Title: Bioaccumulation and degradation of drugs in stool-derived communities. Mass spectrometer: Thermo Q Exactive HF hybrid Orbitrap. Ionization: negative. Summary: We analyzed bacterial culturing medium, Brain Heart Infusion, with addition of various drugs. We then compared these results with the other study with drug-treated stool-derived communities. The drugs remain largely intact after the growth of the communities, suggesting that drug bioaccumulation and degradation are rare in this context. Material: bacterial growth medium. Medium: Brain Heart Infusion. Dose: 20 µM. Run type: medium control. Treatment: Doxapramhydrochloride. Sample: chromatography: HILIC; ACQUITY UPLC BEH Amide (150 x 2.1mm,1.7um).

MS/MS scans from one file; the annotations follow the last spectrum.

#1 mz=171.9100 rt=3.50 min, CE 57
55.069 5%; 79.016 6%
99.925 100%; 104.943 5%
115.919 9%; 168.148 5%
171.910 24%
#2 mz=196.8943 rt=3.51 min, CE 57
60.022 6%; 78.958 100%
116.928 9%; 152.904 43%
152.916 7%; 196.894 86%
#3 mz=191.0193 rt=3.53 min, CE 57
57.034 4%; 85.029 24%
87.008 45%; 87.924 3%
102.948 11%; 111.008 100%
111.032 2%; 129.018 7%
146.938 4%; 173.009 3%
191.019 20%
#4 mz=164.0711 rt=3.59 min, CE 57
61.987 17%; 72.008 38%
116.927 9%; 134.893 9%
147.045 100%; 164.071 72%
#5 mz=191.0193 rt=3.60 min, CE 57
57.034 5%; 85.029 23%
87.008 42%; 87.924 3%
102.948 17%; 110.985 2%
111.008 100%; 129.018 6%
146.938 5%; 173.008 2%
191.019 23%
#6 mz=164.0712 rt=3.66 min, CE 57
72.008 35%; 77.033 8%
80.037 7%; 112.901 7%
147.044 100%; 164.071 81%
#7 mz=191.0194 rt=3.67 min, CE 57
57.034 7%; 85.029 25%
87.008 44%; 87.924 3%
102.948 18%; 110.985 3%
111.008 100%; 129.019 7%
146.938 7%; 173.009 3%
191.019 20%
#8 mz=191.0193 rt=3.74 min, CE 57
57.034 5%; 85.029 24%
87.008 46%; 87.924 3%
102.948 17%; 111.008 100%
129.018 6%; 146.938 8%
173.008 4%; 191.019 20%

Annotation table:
1 (171.9100): Unassigned.
2 (196.8943): Not annotated.
3 (191.0193): Level 2: Citric acid | C6H8O7 | [M-H]- | O=C(O)CC(O)(CC(=O)O)C(=O)O.
Peaks: 191.019 = C6H7O7- precursor | 173.009 = C6H5O6- (loss of H2O) | 129.018 = C5H5O4- (loss of CH2O3) | 111.008 = C5H3O3- (loss of CH4O4) | 87.008 = C3H3O3- | 85.029 = C4H5O2- | 57.034 = C3H5O-
4 (164.0711): Composition C9H10NO2-; not identified further. (p = 0.98).
Peaks: 164.071 = C9H10NO2- precursor | 147.045 = C9H7O2- (loss of NH3) | 72.008 = C2H2NO2- (loss of C7H8)
5 (191.0193): Citric acid, C6H8O7, [M-H]-, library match (level 2). SMILES O=C(O)CC(O)(CC(=O)O)C(=O)O.
Peaks: 191.019 = C6H7O7- precursor | 173.008 = C6H5O6- (loss of H2O) | 129.018 = C5H5O4- (loss of CH2O3) | 111.008 = C5H3O3- (loss of CH4O4) | 87.008 = C3H3O3- | 85.029 = C4H5O2- | 57.034 = C3H5O-
6 (164.0712): Composition C9H10NO2-; not identified further. (p = 1.00).
Peaks: 164.071 = C9H10NO2- precursor | 147.044 = C9H7O2- (loss of NH3) | 72.008 = C2H2NO2- (loss of C7H8)
7 (191.0194): Level 2: Citric acid | C6H8O7 | [M-H]- | O=C(O)CC(O)(CC(=O)O)C(=O)O.
Peaks: 191.019 = C6H7O7- precursor | 173.009 = C6H5O6- (loss of H2O) | 129.019 = C5H5O4- (loss of CH2O3) | 111.008 = C5H3O3- (loss of CH4O4) | 87.008 = C3H3O3- | 85.029 = C4H5O2- | 57.034 = C3H5O-
8 (191.0193): Putatively Citric acid (C6H8O7, [M-H]-): O=C(O)CC(O)(CC(=O)O)C(=O)O.
Peaks: 191.019 = C6H7O7- precursor | 173.008 = C6H5O6- (loss of H2O) | 129.018 = C5H5O4- (loss of CH2O3) | 111.008 = C5H3O3- (loss of CH4O4) | 87.008 = C3H3O3- | 85.029 = C4H5O2- | 57.034 = C3H5O-
